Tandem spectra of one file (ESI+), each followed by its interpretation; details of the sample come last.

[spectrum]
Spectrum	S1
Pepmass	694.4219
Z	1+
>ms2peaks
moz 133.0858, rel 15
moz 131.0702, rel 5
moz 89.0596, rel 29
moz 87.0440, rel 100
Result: Ion C30H64NO16+, likely [M+NH4]+ of C30H60O16; structure open. Estimated probability 0.98. RT = 3.5 min.
Possible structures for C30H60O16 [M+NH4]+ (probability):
- 0.18 CC(=O)OCCOCCOCCOCCOCCOCCOCCOCCOCCOCCOCCOCCOCCOCCO (in silico)
- 0.82 something else

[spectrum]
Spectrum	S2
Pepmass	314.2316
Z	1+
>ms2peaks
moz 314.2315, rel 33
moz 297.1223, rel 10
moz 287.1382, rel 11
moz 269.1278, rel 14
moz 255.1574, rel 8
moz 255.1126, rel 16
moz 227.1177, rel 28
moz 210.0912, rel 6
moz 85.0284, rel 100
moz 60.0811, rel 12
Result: acylcarnitine; CAR 10:1; C17H31NO4; [M+H]+. RT = 3.6 min

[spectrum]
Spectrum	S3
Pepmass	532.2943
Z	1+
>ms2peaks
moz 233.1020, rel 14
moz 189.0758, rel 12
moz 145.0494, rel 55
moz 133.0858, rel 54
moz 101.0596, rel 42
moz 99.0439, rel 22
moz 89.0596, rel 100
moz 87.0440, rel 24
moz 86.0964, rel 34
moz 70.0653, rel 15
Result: The ion is C22H46NO13+. Estimated probability 0.95. RT = 3.0 min

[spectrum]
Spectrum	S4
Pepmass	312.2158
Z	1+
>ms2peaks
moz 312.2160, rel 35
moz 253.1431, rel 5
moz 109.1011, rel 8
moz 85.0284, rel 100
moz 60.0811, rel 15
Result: Fragments are those of a acylcarnitine. Mass fits CAR 10:2, C17H29NO4, as [M+H]+. The chain is known only by its carbons and double bonds. RT = 3.3 min

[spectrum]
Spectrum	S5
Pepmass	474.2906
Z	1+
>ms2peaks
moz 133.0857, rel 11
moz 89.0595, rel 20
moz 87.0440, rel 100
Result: Ion C20H44NO11+, likely [M+NH4]+ of C20H40O11; structure open. Likely class: Organooxygen compounds. Estimated probability 1.00. RT = 3.0 min.
Possible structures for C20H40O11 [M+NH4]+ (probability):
- 0.23 CC(=O)OCCOCCOCCOCCOCCOCCOCCOCCOCCO (in silico)
- 0.77 something else

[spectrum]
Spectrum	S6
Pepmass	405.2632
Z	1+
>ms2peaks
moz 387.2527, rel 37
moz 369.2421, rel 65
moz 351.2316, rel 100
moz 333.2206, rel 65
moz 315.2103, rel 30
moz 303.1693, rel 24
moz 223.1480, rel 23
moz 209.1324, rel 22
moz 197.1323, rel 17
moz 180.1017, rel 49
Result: The ion is C24H37O5+. Likely class: Steroids and steroid derivatives. Estimated probability 1.00. RT = 3.8 min

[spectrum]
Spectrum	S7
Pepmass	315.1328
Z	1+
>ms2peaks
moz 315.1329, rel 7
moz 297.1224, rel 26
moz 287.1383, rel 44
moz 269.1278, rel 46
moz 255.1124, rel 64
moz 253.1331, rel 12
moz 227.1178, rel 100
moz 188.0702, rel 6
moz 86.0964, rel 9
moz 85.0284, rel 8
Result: Ion C17H19N2O4+, likely [M+H]+ of C17H18N2O4; structure open. Estimated probability 0.80. RT = 3.8 min.
Possible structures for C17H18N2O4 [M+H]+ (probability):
- 0.18 C=CC1=C(C)C(=O)NC1=Cc1[nH]c(C=O)c(CCC(=O)O)c1C
- 0.06 C=CC1=C(C)C(=Cc2[nH]c(C=O)c(CCC(=O)O)c2C)NC1=O
- 0.76 something else

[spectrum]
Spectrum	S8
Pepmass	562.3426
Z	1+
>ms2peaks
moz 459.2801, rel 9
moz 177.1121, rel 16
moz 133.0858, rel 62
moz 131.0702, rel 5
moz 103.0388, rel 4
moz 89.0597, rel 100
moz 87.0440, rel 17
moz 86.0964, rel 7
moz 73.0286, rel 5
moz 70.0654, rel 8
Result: Ion C24H52NO13+, likely [M+NH4]+ of C24H48O13; structure open. Estimated probability 0.92. RT = 3.1 min.
Possible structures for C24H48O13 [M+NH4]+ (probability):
- 0.40 COC(=O)CCOCCOCCOCCOCCOCCOCCOCCOCCOCCOCCO
- 0.04 O=C(O)CCCOCCOCCOCCOCCOCCOCCOCCOCCOCCOCCO (in silico)
- 0.56 something else

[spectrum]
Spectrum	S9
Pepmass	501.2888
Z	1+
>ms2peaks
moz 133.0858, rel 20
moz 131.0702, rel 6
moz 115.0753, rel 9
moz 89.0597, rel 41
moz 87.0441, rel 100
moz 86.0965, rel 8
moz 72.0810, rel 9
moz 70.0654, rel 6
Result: The ion is C22H45O12+. Estimated probability 0.95. RT = 3.2 min

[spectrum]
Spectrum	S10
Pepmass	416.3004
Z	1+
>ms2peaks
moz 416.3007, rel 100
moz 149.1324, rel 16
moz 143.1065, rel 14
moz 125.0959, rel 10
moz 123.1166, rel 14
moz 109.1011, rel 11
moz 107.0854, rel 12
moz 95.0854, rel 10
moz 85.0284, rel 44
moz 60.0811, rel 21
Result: Level 3: CAR 15:1;O2 | C22H41NO6 | [M+H]+. RT = 3.7 min

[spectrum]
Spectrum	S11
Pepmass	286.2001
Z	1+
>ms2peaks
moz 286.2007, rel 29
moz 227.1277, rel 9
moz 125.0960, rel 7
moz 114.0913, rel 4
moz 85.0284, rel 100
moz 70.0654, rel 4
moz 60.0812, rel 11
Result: The ion is C15H28NO4+. Estimated probability 1.00. RT = 2.6 min

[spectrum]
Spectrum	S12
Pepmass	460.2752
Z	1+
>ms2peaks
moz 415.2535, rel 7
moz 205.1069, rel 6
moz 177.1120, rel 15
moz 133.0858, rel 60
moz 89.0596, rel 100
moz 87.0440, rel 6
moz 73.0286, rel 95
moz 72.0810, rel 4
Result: Ion C19H42NO11+, likely [M+NH4]+ of C19H38O11; structure open. Likely class: Carboxylic acids and derivatives. Estimated probability 0.96. RT = 2.9 min.
Possible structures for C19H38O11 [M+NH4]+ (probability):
- 0.21 O=COCCOCCOCCOCCOCCOCCOCCOCCOCCO (in silico)
- 0.79 something else

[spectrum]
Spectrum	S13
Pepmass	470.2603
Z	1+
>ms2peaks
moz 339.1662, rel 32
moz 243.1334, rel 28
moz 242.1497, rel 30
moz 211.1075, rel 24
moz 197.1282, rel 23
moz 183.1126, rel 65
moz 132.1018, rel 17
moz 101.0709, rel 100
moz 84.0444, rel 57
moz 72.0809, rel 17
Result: Ion C21H36N5O7+, likely [M+H]+ of C21H35N5O7; structure open. Likely class: Polypeptides. Estimated probability 0.96. RT = 3.0 min

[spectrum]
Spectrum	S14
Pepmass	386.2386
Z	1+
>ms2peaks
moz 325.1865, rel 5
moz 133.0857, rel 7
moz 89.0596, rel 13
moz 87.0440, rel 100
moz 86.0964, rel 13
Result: Ion C16H36NO9+, likely [M+NH4]+ of C16H32O9; structure open. Estimated probability 0.97. RT = 2.8 min.
Possible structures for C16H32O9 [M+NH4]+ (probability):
- 0.07 CC(=O)OCCOCCOCCOCCOCCOCCOCCO (in silico)
- 0.03 COC(=O)CCOCCOCCOCCOCCOCCOCCO
- 0.90 something else

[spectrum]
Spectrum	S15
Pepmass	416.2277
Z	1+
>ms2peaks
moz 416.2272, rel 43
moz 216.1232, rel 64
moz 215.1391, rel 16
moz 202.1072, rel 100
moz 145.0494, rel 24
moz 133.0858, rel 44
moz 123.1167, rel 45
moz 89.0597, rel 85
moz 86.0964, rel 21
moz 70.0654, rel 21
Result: Ion C20H34NO8+, likely [M+H]+ of C20H33NO8; structure open. Estimated probability 0.92. RT = 2.7 min

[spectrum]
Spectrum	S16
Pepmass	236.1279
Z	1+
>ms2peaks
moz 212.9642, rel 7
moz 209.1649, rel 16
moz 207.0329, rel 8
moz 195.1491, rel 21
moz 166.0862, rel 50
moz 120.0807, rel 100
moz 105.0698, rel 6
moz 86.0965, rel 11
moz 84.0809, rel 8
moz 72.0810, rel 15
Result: Ion C13H18NO3+, likely [M+H]+ of C13H17NO3; structure open. Likely class: Carboxylic acids and derivatives. Estimated probability 0.94. RT = 3.5 min.
Possible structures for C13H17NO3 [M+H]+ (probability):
- 0.32 Phe-C4:0, CCCC(=O)NC(Cc1ccccc1)C(=O)O
- 0.15 2-(2-methylpropanoylamino)-3-phenylpropanoic acid, CC(C)C(=O)NC(Cc1ccccc1)C(=O)O
- 0.53 something else

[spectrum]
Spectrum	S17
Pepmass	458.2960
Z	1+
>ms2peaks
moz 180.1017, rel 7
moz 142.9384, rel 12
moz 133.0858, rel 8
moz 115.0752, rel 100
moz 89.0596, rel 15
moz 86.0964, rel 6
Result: Ion C20H44NO10+, likely [M+NH4]+ of C20H40O10; structure open. Estimated probability 0.92. RT = 3.6 min.
Possible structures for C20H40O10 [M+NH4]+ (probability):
- 0.08 C=COCCOCCOCCOCCOCCOCCOCCOCCOCCO (in silico)
- 0.05 CCCOC(=O)CCOCCOCCOCCOCCOCCOCCOCCO (in silico)
- 0.87 something else

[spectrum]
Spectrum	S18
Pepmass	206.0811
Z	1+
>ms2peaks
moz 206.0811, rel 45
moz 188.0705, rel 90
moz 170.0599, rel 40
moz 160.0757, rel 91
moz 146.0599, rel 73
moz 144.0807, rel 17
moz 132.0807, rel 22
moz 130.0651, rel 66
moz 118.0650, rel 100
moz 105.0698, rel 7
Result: Neutral formula C11H11NO3 ([M+H]+); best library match Indolelactic acid, SMILES O=C(O)C(O)Cc1c[nH]c2ccccc12. RT = 2.6 min

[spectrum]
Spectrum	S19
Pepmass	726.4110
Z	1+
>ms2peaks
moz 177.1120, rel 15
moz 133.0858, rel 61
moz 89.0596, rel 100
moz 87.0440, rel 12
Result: Ion C30H64NO18+, likely [M+NH4]+ of C30H60O18; structure open. Likely class: Organooxygen compounds. Estimated probability 0.91. RT = 2.8 min.
Possible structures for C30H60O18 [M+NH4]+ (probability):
- 0.18 OCCOCCOCCOCCOCCOCCOCCOCCOCCOCCOCCOCCOC1OC(CO)C(O)C(O)C1O (in silico)
- 0.82 something else

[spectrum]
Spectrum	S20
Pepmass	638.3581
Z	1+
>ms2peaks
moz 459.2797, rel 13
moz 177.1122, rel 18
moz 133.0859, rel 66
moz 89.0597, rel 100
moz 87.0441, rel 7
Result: Ion C26H56NO16+, likely [M+NH4]+ of C26H52O16; structure open. Likely class: Organooxygen compounds. Estimated probability 0.97. RT = 2.6 min.
Possible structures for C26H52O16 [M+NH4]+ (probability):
- 0.18 OCCOCCOCCOCCOCCOCCOCCOCCOCCOCCOC1OC(CO)C(O)C(O)C1O (in silico)
- 0.04 OCCOCCOCCOCCOCCOCCOCCOCCOCCOCCOCC1OC(O)C(O)C(O)C1O
- 0.78 something else

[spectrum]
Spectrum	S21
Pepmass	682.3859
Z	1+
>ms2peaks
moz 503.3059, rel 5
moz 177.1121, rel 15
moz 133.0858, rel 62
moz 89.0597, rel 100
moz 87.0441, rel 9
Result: Ion C28H60NO17+, likely [M+NH4]+ of C28H56O17; structure open. Estimated probability 0.94. RT = 2.7 min.
Possible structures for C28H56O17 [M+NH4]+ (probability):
- 0.16 OCCOCCOCCOCCOCCOCCOCCOCCOCCOCCOCCOC1OC(CO)C(O)C(O)C1O (in silico)
- 0.84 something else

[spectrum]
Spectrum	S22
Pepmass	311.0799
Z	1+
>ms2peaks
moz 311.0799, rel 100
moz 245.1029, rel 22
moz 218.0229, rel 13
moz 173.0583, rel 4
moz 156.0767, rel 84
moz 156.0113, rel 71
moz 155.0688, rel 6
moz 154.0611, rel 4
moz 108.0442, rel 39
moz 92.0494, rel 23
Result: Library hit: Sulfadimethoxine; C12H14N4O4S; [M+H]+; COc1cc(NS(=O)(=O)c2ccc(N)cc2)nc(OC)n1. The spectrum does not separate it from Sulfadoxine (COc1ncnc(NS(=O)(=O)c2ccc(N)cc2)c1OC). Belongs to Benzenoids / Benzene and substituted derivatives. RT = 3.6 min

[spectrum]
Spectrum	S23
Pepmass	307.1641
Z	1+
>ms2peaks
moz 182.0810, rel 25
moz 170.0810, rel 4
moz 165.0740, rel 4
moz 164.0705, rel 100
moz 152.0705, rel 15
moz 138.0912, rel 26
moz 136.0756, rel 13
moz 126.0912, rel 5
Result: The ion is C16H23N2O4+. Estimated probability 0.99. RT = 3.0 min

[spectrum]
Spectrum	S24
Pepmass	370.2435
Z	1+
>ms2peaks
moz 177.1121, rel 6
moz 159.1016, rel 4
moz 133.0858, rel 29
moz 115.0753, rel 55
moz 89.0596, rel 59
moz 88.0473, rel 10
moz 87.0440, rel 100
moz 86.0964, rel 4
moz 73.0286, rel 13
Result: Ion C16H36NO8+, likely [M+NH4]+ of C16H32O8; structure open. Estimated probability 0.99. RT = 2.8 min

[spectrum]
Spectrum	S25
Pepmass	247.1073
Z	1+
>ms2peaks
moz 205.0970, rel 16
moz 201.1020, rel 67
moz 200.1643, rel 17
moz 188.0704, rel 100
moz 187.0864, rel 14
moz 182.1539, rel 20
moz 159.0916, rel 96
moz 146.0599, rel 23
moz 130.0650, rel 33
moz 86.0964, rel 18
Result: N-Acetyltryptophan, C13H14N2O3, [M+H]+, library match (level 2). SMILES CC(=O)NC(Cc1c[nH]c2ccccc12)C(=O)O. Class: Organic acids and derivatives / Carboxylic acids and derivatives. RT = 2.9 min

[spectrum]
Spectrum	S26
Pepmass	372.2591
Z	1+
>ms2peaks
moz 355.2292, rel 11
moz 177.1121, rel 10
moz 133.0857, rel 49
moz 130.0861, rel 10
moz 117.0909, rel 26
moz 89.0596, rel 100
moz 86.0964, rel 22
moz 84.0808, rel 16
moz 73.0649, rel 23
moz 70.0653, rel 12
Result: The ion is C16H38NO8+. Likely class: Organooxygen compounds. Estimated probability 1.00. RT = 2.9 min

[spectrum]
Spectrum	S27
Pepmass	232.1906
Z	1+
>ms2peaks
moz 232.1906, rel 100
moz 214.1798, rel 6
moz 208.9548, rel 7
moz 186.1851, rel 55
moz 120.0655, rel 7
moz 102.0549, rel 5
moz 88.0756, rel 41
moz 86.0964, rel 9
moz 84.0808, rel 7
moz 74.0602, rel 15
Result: Ion C12H26NO3+, likely [M+H]+ of C12H25NO3; structure open. Likely class: Carboxylic acids and derivatives. Estimated probability 0.96. RT = 3.4 min.
Possible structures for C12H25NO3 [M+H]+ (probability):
- 0.15 CCCCCCCCN(CCO)CC(=O)O (in silico)
- 0.85 something else

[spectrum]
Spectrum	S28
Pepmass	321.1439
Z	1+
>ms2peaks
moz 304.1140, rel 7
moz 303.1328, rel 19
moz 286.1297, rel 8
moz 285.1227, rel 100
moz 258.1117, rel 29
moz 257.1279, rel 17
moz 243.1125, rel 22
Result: Ion C16H21N2O5+, likely [M+H]+ of C16H20N2O5; structure open. Estimated probability 0.90. RT = 3.2 min

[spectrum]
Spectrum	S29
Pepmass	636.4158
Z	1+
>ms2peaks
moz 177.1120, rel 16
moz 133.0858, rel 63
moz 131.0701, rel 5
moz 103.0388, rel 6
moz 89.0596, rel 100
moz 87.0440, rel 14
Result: Ion C28H62NO14+, likely [M+NH4]+ of C28H58O14; structure open. Likely class: Organooxygen compounds. Estimated probability 0.94. RT = 3.0 min.
Possible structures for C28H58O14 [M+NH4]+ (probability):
- 0.19 CCOCCOCCOCCOCCOCCOCCOCCOCCOCCOCCOCCOCCOCCO
- 0.13 OCCOCCOCCOCCOCCOCCOCCCCOCCOCCOCCOCCOCCOCCO (in silico)
- 0.68 something else

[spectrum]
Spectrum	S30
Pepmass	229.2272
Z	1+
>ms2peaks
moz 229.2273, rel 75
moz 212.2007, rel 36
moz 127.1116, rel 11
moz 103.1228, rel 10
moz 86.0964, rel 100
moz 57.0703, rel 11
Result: Level 2: C13H28N2O | [M+H]+ | CCCCCCCC(=O)NCCCCCN. RT = 3.7 min

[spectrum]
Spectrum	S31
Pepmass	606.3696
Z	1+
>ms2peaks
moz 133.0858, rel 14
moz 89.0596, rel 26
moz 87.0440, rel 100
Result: Ion C26H56NO14+, likely [M+NH4]+ of C26H52O14; structure open. Estimated probability 1.00. RT = 3.4 min.
Possible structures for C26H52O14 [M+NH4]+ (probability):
- 0.23 CC(=O)OCCOCCOCCOCCOCCOCCOCCOCCOCCOCCOCCOCCO (in silico)
- 0.77 something else

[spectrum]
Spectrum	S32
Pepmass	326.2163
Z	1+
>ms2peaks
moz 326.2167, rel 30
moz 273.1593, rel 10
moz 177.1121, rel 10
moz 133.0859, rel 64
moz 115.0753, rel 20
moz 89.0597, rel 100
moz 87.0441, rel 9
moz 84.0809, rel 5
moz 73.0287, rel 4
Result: Ion C14H32NO7+, likely [M+NH4]+ of C14H28O7; structure open. Estimated probability 0.92. RT = 2.6 min.
Possible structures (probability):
- 0.45 21-Crown-7, C1COCCOCCOCCOCCOCCOCCO1 as [M+NH4]+
- 0.12 C=COCCOCCOCCOCCOCCOCCO as [M+NH4]+
- 0.07 2-methyl-1,3,6,9,12,15,18-heptaoxacycloicosane, CC1OCCOCCOCCOCCOCCOCCO1 as [M+NH4]+
- 0.03 NCCOCCOCCOCCOCCOCCOCCO as [M+H]+
- 0.33 something else

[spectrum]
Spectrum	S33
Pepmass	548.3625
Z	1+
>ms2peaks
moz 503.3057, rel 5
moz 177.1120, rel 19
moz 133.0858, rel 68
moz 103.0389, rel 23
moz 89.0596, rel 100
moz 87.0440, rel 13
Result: Ion C24H54NO12+, likely [M+NH4]+ of C24H50O12; structure open. Likely class: Organooxygen compounds. Estimated probability 0.95. RT = 2.8 min

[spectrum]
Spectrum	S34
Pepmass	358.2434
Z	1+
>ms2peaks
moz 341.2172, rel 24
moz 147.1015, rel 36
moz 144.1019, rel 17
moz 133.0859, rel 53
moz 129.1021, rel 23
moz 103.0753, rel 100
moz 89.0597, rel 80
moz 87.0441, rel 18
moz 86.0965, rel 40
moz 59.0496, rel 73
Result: The ion is C15H36NO8+. Estimated probability 1.00. RT = 2.6 min

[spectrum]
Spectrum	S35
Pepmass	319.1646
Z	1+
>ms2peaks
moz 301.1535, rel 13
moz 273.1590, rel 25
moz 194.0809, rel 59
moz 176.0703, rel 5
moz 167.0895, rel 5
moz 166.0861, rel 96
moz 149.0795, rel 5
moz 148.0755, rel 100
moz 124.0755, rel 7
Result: The ion is C17H23N2O4+. Estimated probability 1.00. RT = 3.6 min

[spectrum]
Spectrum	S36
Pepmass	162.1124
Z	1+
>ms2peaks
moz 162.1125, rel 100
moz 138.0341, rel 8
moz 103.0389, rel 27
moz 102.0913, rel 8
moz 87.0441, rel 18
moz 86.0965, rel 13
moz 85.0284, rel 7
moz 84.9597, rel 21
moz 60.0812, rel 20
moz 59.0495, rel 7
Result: The ion is C7H16NO3+. Estimated probability 1.00. RT = 3.3 min

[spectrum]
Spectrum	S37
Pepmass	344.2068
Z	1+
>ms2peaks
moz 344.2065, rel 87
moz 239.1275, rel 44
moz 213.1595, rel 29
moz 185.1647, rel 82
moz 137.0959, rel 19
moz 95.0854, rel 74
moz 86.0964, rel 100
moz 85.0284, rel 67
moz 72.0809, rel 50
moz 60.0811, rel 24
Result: Fragments are those of a acylcarnitine. Mass fits CAR 10:2;O2, C17H29NO6, as [M+H]+. The places of the oxygens and of any double bond are not determined. RT = 3.0 min

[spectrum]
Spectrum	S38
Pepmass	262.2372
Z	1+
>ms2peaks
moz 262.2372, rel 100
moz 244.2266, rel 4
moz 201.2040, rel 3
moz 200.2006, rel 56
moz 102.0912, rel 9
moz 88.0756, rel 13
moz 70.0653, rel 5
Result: The ion is C14H32NO3+. Likely class: Organonitrogen compounds. Estimated probability 1.00. RT = 3.7 min

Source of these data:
Species: Homo sapiens
Mass spectrometer: Q Exactive
Study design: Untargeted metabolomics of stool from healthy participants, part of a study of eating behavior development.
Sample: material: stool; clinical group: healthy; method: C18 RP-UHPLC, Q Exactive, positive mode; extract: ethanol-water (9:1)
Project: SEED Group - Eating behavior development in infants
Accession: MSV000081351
